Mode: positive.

add_spectrum(spectrum_id=1, precursor_mz=466.3159, precursor_charge="1+", mass_to_charge=np.array([197.1310, 209.1320, 213.1300, 337.2561, 338.2647, 355.2617, 412.2837, 413.2899, 430.2970, 448.3044]), int=np.array([249, 405, 266, 567, 315, 259, 919, 382, 999, 461]), assignment=["", "C16H17+", "", "C24H33O+ (C2H11NO5 lost)", "", "C24H35O2+ (C2H9NO4 lost)", "", "", "C26H40NO4+ (2 H2O lost)", "C26H42NO5+ (H2O lost)"])
-> glycocholic acid, CC(CCC(=O)NCC(=O)O)C1CCC2C3C(O)CC4CC(O)CCC4(C)C3CC(O)C12C or a close isomer (C26H43NO6, [M+H]+). Likely class: Steroids and steroid derivatives. Retention 4.2 min.
Chance of each structure for C26H43NO6 [M+H]+: glycocholic acid, CC(CCC(=O)NCC(=O)O)C1CCC2C3C(O)CC4CC(O)CCC4(C)C3CC(O)C12C, p=27% | CC(CCC(=O)NCC(=O)O)C1CCC2C3(O)CCC4CC(O)CCC4(C)C3CC(O)C12C, p=10% | glycohyocholic acid, CC(CCC(=O)NCC(=O)O)C1CCC2C3C(O)C(O)C4CC(O)CCC4(C)C3CCC12C, p=9% | none of these, p=54%

add_spectrum(spectrum_id=2, precursor_mz=463.2334, precursor_charge="1+", mass_to_charge=np.array([141.0186, 191.1077, 192.1105, 205.1232, 206.1250, 217.1234, 245.1542, 287.2019, 288.2040, 463.2351]), int=np.array([321, 653, 91, 416, 87, 217, 92, 999, 148, 419]), assignment=["C6H5O4+", "C12H15O2+", "", "C13H17O2+", "", "C14H17O2+", "C16H21O2+", "C19H27O2+ (C6H8O6 lost)", "", "precursor"])
-> Ion formula C25H35O8+; adduct and structure open. Retention 5.8 min.

add_spectrum(spectrum_id=3, precursor_mz=466.2929, precursor_charge="1+", mass_to_charge=np.array([86.0978, 104.1073, 121.1019, 125.0023, 177.1694, 184.0750, 185.0816, 231.2133, 271.2440, 466.2942]), int=np.array([90, 356, 173, 82, 103, 762, 90, 87, 223, 999]), assignment=["C5H12N+", "C5H14NO+", "C9H13+", "", "", "", "C9H13O4+", "", "C20H31+ (C2H14NO7P lost)", "precursor"])
-> Level 3: LPC 14:1 | C22H44NO7P | [M+H]+. The chain is known only by its carbons and double bonds. Retention 5.9 min.

add_spectrum(spectrum_id=4, precursor_mz=432.3113, precursor_charge="1+", mass_to_charge=np.array([95.0831, 119.0890, 121.1013, 149.1323, 254.2028, 333.2277, 339.2779, 414.3017, 415.3050, 432.3081]), int=np.array([124, 109, 151, 162, 121, 99, 134, 999, 150, 230]), assignment=["", "", "C9H13+", "C11H17+", "C19H26+•", "", "", "C26H40NO3+ (H2O lost)", "", "precursor"])
-> Ion formula C26H42NO4+; adduct and structure open. Retention 5.5 min.

add_spectrum(spectrum_id=5, precursor_mz=409.1880, precursor_charge="1+", mass_to_charge=np.array([118.0652, 132.0797, 144.0847, 146.0599, 188.0714, 189.0732, 205.0992, 206.1026, 227.0762, 321.2152]), int=np.array([123, 35, 91, 231, 999, 107, 966, 74, 51, 47]), assignment=["C8H8N+", "", "", "C9H8NO+", "C11H10NO2+", "", "C11H13N2O2+", "", "", ""])
-> Ion formula C22H25N4O4+; adduct and structure open. Retention 1.6 min.

add_spectrum(spectrum_id=6, precursor_mz=506.3250, precursor_charge="1+", mass_to_charge=np.array([86.0927, 104.1079, 118.9225, 125.0006, 184.0745, 341.1011, 389.1498, 474.2554, 482.7518, 506.3219]), int=np.array([63, 359, 67, 189, 999, 72, 77, 100, 118, 917]), assignment=["", "C5H14NO+", "", "C2H6O4P+", "C5H15NO4P+", "", "", "", "", "precursor"])
-> Fragments are those of a lysophosphatidylcholine. Mass fits LPC 17:2, C25H48NO7P, as [M+H]+. Retention 6.6 min.

add_spectrum(spectrum_id=7, precursor_mz=468.3094, precursor_charge="1+", mass_to_charge=np.array([125.0017, 184.0744, 185.0780, 468.3094]), int=np.array([32, 999, 115, 504]), assignment=["", "C5H15NO4P+", "", "precursor"])
-> Ion formula C22H47NO7P+; adduct and structure open. Retention 6.3 min.

add_spectrum(spectrum_id=8, precursor_mz=544.3401, precursor_charge="1+", mass_to_charge=np.array([86.0964, 104.1070, 125.0000, 184.0740, 185.0784, 544.3419]), int=np.array([35, 95, 71, 999, 54, 451]), assignment=["", "C5H14NO+", "C2H6O4P+", "C5H15NO4P+", "", "precursor"])
-> Fragments are those of a lysophosphatidylcholine. Mass fits LPC 20:4, C28H50NO7P, as [M+H]+. The chain is known only by its carbons and double bonds. Retention 6.9 min.

add_spectrum(spectrum_id=9, precursor_mz=247.1451, precursor_charge="1+", mass_to_charge=np.array([85.0283, 117.0581, 118.0660, 143.0736, 144.0811, 146.0602, 170.0593, 188.0713, 189.0751, 247.1463]), int=np.array([139, 39, 103, 38, 122, 384, 50, 999, 128, 415]), assignment=["C4H5O2+ (C10H14N2 lost)", "", "C8H8N+ (C6H11NO2 lost)", "", "C10H10N+ (C4H9NO2 lost)", "C9H8NO+ (C5H11NO lost)", "C11H8NO+ (C3H11NO lost)", "C11H10NO2+ (C3H9N lost)", "", "precursor"])
-> Ion formula C14H19N2O2+; adduct and structure open. Retention 1.8 min.

add_spectrum(spectrum_id=10, precursor_mz=166.0868, precursor_charge="1+", mass_to_charge=np.array([84.9576, 104.0562, 120.0809, 121.0874, 122.0222, 136.9545, 139.9881, 143.9998, 149.0953, 166.0865]), int=np.array([90, 47, 999, 117, 40, 44, 52, 90, 50, 755]), assignment=["", "", "C8H10N+ (CH2O2 lost)", "", "", "", "", "", "", "precursor"])
-> Ion C9H12NO2+, likely [M+H]+ of C9H11NO2; structure open. Retention 1.4 min.
Chance of each structure for C9H11NO2 [M+H]+: Atrolactamide, CC(O)(C(N)=O)c1ccccc1, p=13% | Phenylalanine, NC(Cc1ccccc1)C(=O)O, p=4% | none of these, p=83%

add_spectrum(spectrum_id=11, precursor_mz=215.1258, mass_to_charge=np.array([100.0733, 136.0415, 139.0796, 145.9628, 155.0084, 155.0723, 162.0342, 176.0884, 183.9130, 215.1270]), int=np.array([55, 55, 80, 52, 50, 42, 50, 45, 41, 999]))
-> Unknown. Retention 2.0 min.

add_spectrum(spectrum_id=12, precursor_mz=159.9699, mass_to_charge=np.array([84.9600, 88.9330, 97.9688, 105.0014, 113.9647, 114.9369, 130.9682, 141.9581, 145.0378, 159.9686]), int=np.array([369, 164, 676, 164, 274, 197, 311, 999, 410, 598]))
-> No confident match or formula. Retention 0.6 min.

add_spectrum(spectrum_id=13, precursor_mz=372.1593, precursor_charge="1+", mass_to_charge=np.array([135.0405, 148.0511, 148.0882, 149.0506, 176.0820, 177.0863, 237.1134, 372.1595]), int=np.array([39, 371, 48, 71, 965, 126, 47, 999]), assignment=["", "C7H6N3O+ (piece *Cn1nc2ccccn2c1=O)", "", "", "C9H10N3O+ (piece *CCCn1nc2ccccn2c1=O)", "", "C14H13N4+ (C5H10ClNO lost)", "precursor"])
-> Trazodone, O=c1n(CCCN2CCN(c3cccc(Cl)c3)CC2)nc2ccccn12; C19H22ClN5O, [M+H]+. No standard was run. Likely class: Diazinanes. Retention 3.2 min.
Chance of each structure for C19H22ClN5O [M+H]+: Trazodone, O=c1n(CCCN2CCN(c3cccc(Cl)c3)CC2)nc2ccccn12, p=96% | none of these, p=4%

add_spectrum(spectrum_id=14, precursor_mz=286.2025, precursor_charge="1+", mass_to_charge=np.array([85.0288, 97.0646, 97.1033, 125.0963, 180.9433, 191.0111, 211.1979, 227.1282, 249.9949, 286.2032]), int=np.array([206, 9, 10, 11, 10, 9, 9, 97, 11, 999]), assignment=["C4H5O2+", "C6H9O+ (C9H19NO3 lost)", "", "C8H13O+ (C7H15NO3 lost)", "", "", "", "C12H19O4+ (C3H9N lost)", "", "precursor"])
-> Ion formula C15H28NO4+; adduct and structure open. Likely class: Fatty Acyls. Retention 3.1 min.

add_spectrum(spectrum_id=15, precursor_mz=310.2020, precursor_charge="1+", mass_to_charge=np.array([81.0701, 85.0290, 121.0972, 179.0021, 214.1356, 228.0414, 251.1385, 292.1001, 308.1841, 310.2030]), int=np.array([51, 513, 92, 43, 43, 61, 71, 53, 210, 999]), assignment=["C6H9+", "C4H5O2+", "", "", "", "", "", "", "", "precursor"])
-> Ion formula C17H28NO4+; adduct and structure open. Retention 3.5 min.

add_spectrum(spectrum_id=16, precursor_mz=601.2654, precursor_charge="1+", mass_to_charge=np.array([224.1093, 227.1195, 255.1141, 285.1245, 299.1394, 301.1187, 301.1512, 302.1345, 411.1581, 601.2679]), int=np.array([145, 119, 896, 375, 118, 535, 202, 115, 146, 999]), assignment=["C15H14NO+", "C14H15N2O+", "C15H15N2O2+", "C16H17N2O3+", "C17H19N2O3+", "C16H17N2O4+", "C12H21N4O5+", "C12H20N3O6+", "", "precursor"])
-> Ion C33H37N4O7+, likely [M+H]+ of C33H36N4O7; structure open. Likely class: Tetrapyrroles and derivatives. Retention 3.2 min.

add_spectrum(spectrum_id=17, precursor_mz=370.2961, precursor_charge="1+", mass_to_charge=np.array([85.0288, 101.0969, 125.0208, 135.1140, 189.1734, 253.1113, 268.2662, 269.2652, 311.2218, 370.2953]), int=np.array([262, 29, 23, 30, 24, 29, 319, 39, 49, 999]), assignment=["C4H5O2+", "C6H13O+", "", "", "", "", "C17H34NO+ (C4H6O3 lost)", "", "C18H31O4+ (C3H9N lost)", "precursor"])
-> Ion formula C21H40NO4+; adduct and structure open. Retention 6.3 min.

add_spectrum(spectrum_id=18, precursor_mz=372.3122, precursor_charge="1+", mass_to_charge=np.array([85.0294, 95.0866, 118.9583, 144.1010, 211.2013, 234.2070, 237.1105, 256.2249, 295.1729, 372.3131]), int=np.array([356, 47, 29, 49, 41, 33, 40, 30, 32, 999]), assignment=["C4H5O2+", "C7H11+", "", "", "", "C12H28NO3+ (C9H14O lost)", "", "", "", "precursor"])
-> Ion formula C21H42NO4+; adduct and structure open. Retention 6.8 min.

add_spectrum(spectrum_id=19, precursor_mz=182.0819, precursor_charge="1+", mass_to_charge=np.array([91.0554, 119.0480, 123.0446, 136.0767, 137.0786, 147.0455, 159.9695, 165.0560, 166.0586, 182.0828]), int=np.array([46, 139, 267, 999, 50, 115, 83, 901, 109, 844]), assignment=["C7H7+ (C2H5NO3 lost)", "", "C7H7O2+ (C2H5NO lost)", "C8H10NO+ (CH2O2 lost)", "", "C9H7O2+ (H2O + NH3 lost)", "", "C9H9O3+ (NH3 lost)", "", "precursor"])
-> [M+H]+, C9H11NO3, NC(Cc1ccc(O)cc1)C(=O)O, Tyrosine [level 2] Isomers are not excluded. Retention 0.4 min.

add_spectrum(spectrum_id=20, precursor_mz=398.3269, precursor_charge="1+", mass_to_charge=np.array([85.0282, 93.0707, 115.0718, 144.1051, 149.0586, 238.1953, 339.2619, 396.2159, 396.2551, 398.3273]), int=np.array([438, 52, 49, 95, 44, 41, 62, 61, 52, 999]), assignment=["C4H5O2+", "C7H9+", "", "", "", "", "", "", "", "precursor"])
-> Ion formula C23H44NO4+; adduct and structure open. Retention 7.1 min.

add_spectrum(spectrum_id=21, precursor_mz=261.1449, precursor_charge="1+", mass_to_charge=np.array([84.0452, 86.0970, 130.0478, 132.1016, 150.0611, 158.9691, 198.1126, 238.0475, 244.1205, 261.1444]), int=np.array([134, 432, 103, 701, 33, 25, 157, 29, 262, 999]), assignment=["C4H6NO+ (C7H15NO4 lost)", "C5H12N+ (C6H9NO5 lost)", "", "C6H14NO2+ (C5H7NO3 lost)", "", "", "C10H16NO3+ (CH5NO2 lost)", "", "C11H18NO5+ (NH3 lost)", "precursor"])
-> Formula C11H20N2O5, ion [M+H]+. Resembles gamma-Glutamylleucine (CC(C)CC(N=C(O)CCC(N)C(=O)O)C(=O)O) but not peak for peak; possibly an isomer. Retention 1.7 min.

add_spectrum(spectrum_id=22, precursor_mz=316.2492, precursor_charge="1+", mass_to_charge=np.array([85.0284, 86.0323, 155.1439, 257.1755, 258.1793, 316.2497]), int=np.array([232, 11, 16, 75, 9, 999]), assignment=["C4H5O2+", "", "C10H19O+ (C7H15NO3 lost)", "C14H25O4+ (C3H9N lost)", "", "precursor"])
-> Ion formula C17H34NO4+; adduct and structure open. Likely class: Fatty Acyls. Retention 4.9 min.

add_spectrum(spectrum_id=23, precursor_mz=239.0922, precursor_charge="1+", mass_to_charge=np.array([133.0642, 165.0549, 179.0707, 180.0728, 193.0866, 194.0903, 221.0827, 222.0836, 239.0925]), int=np.array([34, 94, 539, 35, 607, 71, 148, 23, 999]), assignment=["C9H9O+ (C3H6O4 lost)", "C9H9O3+ (C3H6O2 lost)", "C10H11O3+ (C2H4O2 lost)", "", "C11H13O3+ (CH2O2 lost)", "", "C12H13O4+ (H2O lost)", "", "precursor"])
-> Ion C12H15O5+, likely [M+H]+ of C12H14O5; structure open. Retention 2.7 min.
Chance of each structure for C12H14O5 [M+H]+: 3-carboxy-4-methyl-5-propylene-2-furanpropanoic acid, CC=Cc1oc(CCC(=O)O)c(C(=O)O)c1C, p=22% | 3,4-dimethyl-5-carboxyethyl-2-furanacrylic acid, Cc1c(C=CC(=O)O)oc(CCC(=O)O)c1C, p=5% | none of these, p=73%

add_spectrum(spectrum_id=24, precursor_mz=570.3553, precursor_charge="1+", mass_to_charge=np.array([86.0950, 104.1079, 124.9999, 184.0744, 185.0783, 313.2761, 314.2798, 555.2956, 568.3380, 570.3575]), int=np.array([37, 79, 53, 999, 52, 308, 45, 42, 99, 274]), assignment=["", "C5H14NO+", "C2H6O4P+", "C5H15NO4P+", "", "C19H37O3+", "", "", "", "precursor"])
-> Level 3: LPC 22:5 | C30H52NO7P | [M+H]+. The chain is known only by its carbons and double bonds. Retention 7.2 min.

add_spectrum(spectrum_id=25, precursor_mz=452.2771, precursor_charge="1+", mass_to_charge=np.array([135.1165, 183.1287, 275.2167, 311.2601, 312.2621, 313.2590, 357.2786, 358.2707, 415.3072, 452.2837]), int=np.array([125, 64, 56, 999, 340, 86, 128, 57, 80, 98]), assignment=["C10H15+", "", "", "C19H35O3+ (C2H8NO4P lost)", "", "", "", "", "", "precursor"])
-> Fragments are those of a lysophosphatidylethanolamine. Mass fits LPE 16:1, C21H42NO7P, as [M+H]+. Double-bond position and branching are not determined. Retention 6.5 min.

add_spectrum(spectrum_id=26, precursor_mz=518.3241, precursor_charge="1+", mass_to_charge=np.array([101.0192, 104.1064, 124.9969, 184.0744, 199.0402, 413.2380, 442.0105, 449.2485, 450.2549, 518.3256]), int=np.array([113, 211, 198, 999, 154, 136, 148, 167, 119, 653]), assignment=["", "C5H14NO+", "", "C5H15NO4P+", "C12H7O3+", "", "", "", "C25H39O5P+•", "precursor"])
-> LPC 18:3, C26H48NO7P, [M+H]+; lysophosphatidylcholine by its class-specific fragments. The chain is known only by its carbons and double bonds. Retention 5.5 min.

add_spectrum(spectrum_id=27, precursor_mz=518.3220, precursor_charge="1+", mass_to_charge=np.array([86.0966, 104.1076, 146.9821, 184.0744, 313.2747, 314.2787, 459.2498, 515.3134, 515.8169, 518.3232]), int=np.array([114, 202, 386, 383, 414, 82, 292, 165, 113, 999]), assignment=["C5H12N+", "C5H14NO+", "C2H5NaO4P+", "", "C19H37O3+", "", "C21H41NaO7P+ (C3H9N lost)", "", "", ""])
-> Tentative: LPC 16:0 (C24H50NO7P, [M+Na]+). Branching and the place of the chain on the backbone are not determined. Retention 7.1 min.

add_spectrum(spectrum_id=28, precursor_mz=188.1290, precursor_charge="1+", mass_to_charge=np.array([83.0857, 97.1039, 107.0845, 124.1128, 125.0954, 142.1223, 152.1077, 153.0907, 170.1190, 171.1226]), int=np.array([65, 100, 64, 73, 120, 68, 230, 113, 999, 171]), assignment=["C6H11+ (C3H7NO3 lost)", "", "", "C8H14N+ (CH2O2 + H2O lost)", "C8H13O+ (CH5NO2 lost)", "C8H16NO+ (CH2O2 lost)", "C9H14NO+ (2 H2O lost)", "C9H13O2+ (H2O + NH3 lost)", "C9H16NO2+ (H2O lost)", ""])
-> Ion C9H18NO3+, likely [M+H]+ of C9H17NO3; structure open. Retention 2.3 min.
Chance of each structure for C9H17NO3 [M+H]+: 9-amino-9-oxononanoic acid, NC(=O)CCCCCCCC(=O)O, p=24% | 3-(2-amino-2-oxoethyl)-5-methylhexanoic acid, CC(C)CC(CC(N)=O)CC(=O)O, p=5% | none of these, p=71%

add_spectrum(spectrum_id=29, precursor_mz=260.1868, precursor_charge="1+", mass_to_charge=np.array([85.0288, 99.0796, 120.0827, 188.1071, 201.1124, 203.0481, 207.1369, 221.0552, 245.0387, 260.1871]), int=np.array([307, 50, 85, 40, 149, 33, 31, 32, 31, 999]), assignment=["C4H5O2+ (C9H21NO2 lost)", "C6H11O+ (C7H15NO3 lost)", "", "", "C10H17O4+ (C3H9N lost)", "", "", "", "", "precursor"])
-> Ion formula C13H26NO4+; adduct and structure open. Retention 2.5 min.

add_spectrum(spectrum_id=30, precursor_mz=490.2904, precursor_charge="1+", mass_to_charge=np.array([86.0979, 104.1072, 146.9804, 184.0714, 285.2404, 431.2169, 432.2223, 487.2781, 487.7830, 490.2921]), int=np.array([126, 615, 201, 70, 128, 481, 159, 245, 140, 999]), assignment=["C5H12N+", "C5H14NO+", "", "", "", "C19H37NaO7P+ (C3H9N lost)", "", "", "", "precursor"])
-> Lipid LPC 14:0 (C22H46NO7P, [M+Na]+); chains and positions are not fixed. Retention 6.4 min.

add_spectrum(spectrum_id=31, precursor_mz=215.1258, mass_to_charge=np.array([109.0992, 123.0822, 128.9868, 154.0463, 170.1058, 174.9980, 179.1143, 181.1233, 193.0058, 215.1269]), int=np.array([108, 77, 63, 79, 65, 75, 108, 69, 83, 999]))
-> Unknown. Retention 2.0 min.

add_spectrum(spectrum_id=32, precursor_mz=344.2797, precursor_charge="1+", mass_to_charge=np.array([85.0281, 115.0776, 144.0973, 163.1121, 183.1750, 238.1732, 268.1236, 278.8432, 285.2068, 344.2806]), int=np.array([169, 21, 29, 30, 33, 19, 29, 18, 81, 999]), assignment=["C4H5O2+", "", "", "C11H15O+ (C8H23NO3 lost)", "C12H23O+ (C7H15NO3 lost)", "", "", "", "C16H29O4+ (C3H9N lost)", "precursor"])
-> Ion formula C19H38NO4+; adduct and structure open. Likely class: Fatty Acyls. Retention 5.8 min.

add_spectrum(spectrum_id=33, precursor_mz=450.3219, precursor_charge="1+", mass_to_charge=np.array([76.0394, 211.1471, 229.1618, 321.2592, 339.2721, 414.3020, 415.3040, 432.3146, 433.3214, 450.3192]), int=np.array([73, 102, 84, 85, 154, 999, 282, 98, 77, 95]), assignment=["", "C16H19+", "", "C24H33+ (C2H11NO5 lost)", "", "C26H40NO3+ (2 H2O lost)", "", "C26H42NO4+ (H2O lost)", "", "precursor"])
-> Level 3: C26H43NO5 | [M+H]+ | Glycoursodeoxycholic acid or isomer | CC(CCC(=O)NCC(=O)O)C1CCC2C3C(O)CC4CC(O)CCC4(C)C3CCC12C Alternative with the same formula: Glycohyodeoxycholic acid (CC(CCC(=O)NCC(=O)O)C1CCC2C3CC(O)C4CC(O)CCC4(C)C3CCC12C). Retention 5.7 min.

add_spectrum(spectrum_id=34, precursor_mz=352.1663, precursor_charge="1+", mass_to_charge=np.array([120.0808, 121.0853, 123.0423, 146.0611, 147.0652, 175.0876, 188.0707, 189.0714, 205.0976, 352.1676]), int=np.array([999, 56, 71, 115, 101, 60, 506, 83, 634, 670]), assignment=["C8H10N+", "", "", "C9H8NO+", "", "C10H11N2O+ (C10H11NO2 lost)", "C11H10NO2+ (C9H12N2O lost)", "", "C11H13N2O2+ (C9H9NO lost)", "precursor"])
-> C20H21N3O3, [M+H]+: H-phe-trp-oh or an isomer (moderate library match). NC(Cc1ccccc1)C(=O)NC(Cc1c[nH]c2ccccc12)C(=O)O. Retention 2.6 min.

add_spectrum(spectrum_id=35, precursor_mz=286.1442, precursor_charge="1+", mass_to_charge=np.array([77.0072, 115.0543, 135.0443, 143.0492, 171.0425, 173.0569, 201.0557, 201.1690, 202.0591, 286.1450]), int=np.array([31, 262, 335, 121, 125, 43, 703, 31, 111, 999]), assignment=["", "C9H7+ (C8H13NO3 lost)", "C8H7O2+ (C9H13NO lost)", "C10H7O+ (C7H13NO2 lost)", "", "", "C12H9O3+ (C5H11N lost)", "", "", "precursor"])
-> Ion formula C17H20NO3+; adduct and structure open. Retention 5.7 min.

add_spectrum(spectrum_id=36, precursor_mz=265.1189, precursor_charge="1+", mass_to_charge=np.array([84.0446, 91.0534, 129.0660, 130.0504, 131.0547, 136.0771, 147.0769, 247.1108, 248.0930, 265.1205]), int=np.array([137, 117, 184, 999, 84, 114, 169, 50, 49, 300]), assignment=["C4H6NO+ (C9H11NO3 lost)", "C7H7+ benzyl/tropylium", "C5H9N2O2+ (C8H8O2 lost)", "C5H8NO3+ (piece *C(CCC(N)=O)C(=O)O)", "", "C8H10NO+ (piece *NC(=O)Cc1ccccc1)", "C5H11N2O3+ (piece *NC(CCC(N)=O)C(=O)O)", "", "C13H14NO4+ (NH3 lost)", "precursor"])
-> [M+H]+ of Phenylacetylglutamine (C13H16N2O4); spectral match. NC(=O)CCC(NC(=O)Cc1ccccc1)C(=O)O No standard was run, so an isomer is possible. Retention 1.9 min.

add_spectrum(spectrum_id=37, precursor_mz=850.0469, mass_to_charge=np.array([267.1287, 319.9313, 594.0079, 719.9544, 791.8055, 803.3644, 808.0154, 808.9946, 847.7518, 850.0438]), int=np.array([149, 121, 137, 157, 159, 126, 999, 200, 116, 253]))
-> Unassigned. Retention 3.3 min.

add_spectrum(spectrum_id=38, precursor_mz=466.3167, precursor_charge="1+", mass_to_charge=np.array([199.1442, 319.2402, 337.2520, 412.2849, 413.2873, 430.2967, 431.2994, 448.3203, 449.3148, 466.3207]), int=np.array([119, 152, 416, 999, 350, 718, 204, 102, 105, 122]), assignment=["", "", "C24H33O+ (C2H11NO5 lost)", "C26H38NO3+ (3 H2O lost)", "", "C26H40NO4+ (2 H2O lost)", "", "", "C26H43NO5+•", "precursor"])
-> glycocholic acid, CC(CCC(=O)NCC(=O)O)C1CCC2C3C(O)CC4CC(O)CCC4(C)C3CC(O)C12C or a close isomer (C26H43NO6, [M+H]+). Likely class: Steroids and steroid derivatives. Retention 4.8 min.
Chance of each structure for C26H43NO6 [M+H]+: glycocholic acid, CC(CCC(=O)NCC(=O)O)C1CCC2C3C(O)CC4CC(O)CCC4(C)C3CC(O)C12C, p=33% | CC(CCC(=O)NCC(=O)O)C1CCC2C3(O)CCC4CC(O)CCC4(C)C3CC(O)C12C, p=4% | none of these, p=63%

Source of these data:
Sample origin: Homo sapiens
MS platform: maXis 4G
Study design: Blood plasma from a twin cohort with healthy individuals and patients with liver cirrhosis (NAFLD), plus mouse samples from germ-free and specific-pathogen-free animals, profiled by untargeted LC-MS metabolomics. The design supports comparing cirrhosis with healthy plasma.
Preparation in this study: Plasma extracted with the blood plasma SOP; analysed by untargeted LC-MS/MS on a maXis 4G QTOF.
Clinical group: healthy
Material: blood plasma
Dataset: Nobel twin study blood plasma
Tags: blood, serum, twins, NAFLD, Cirrhosis
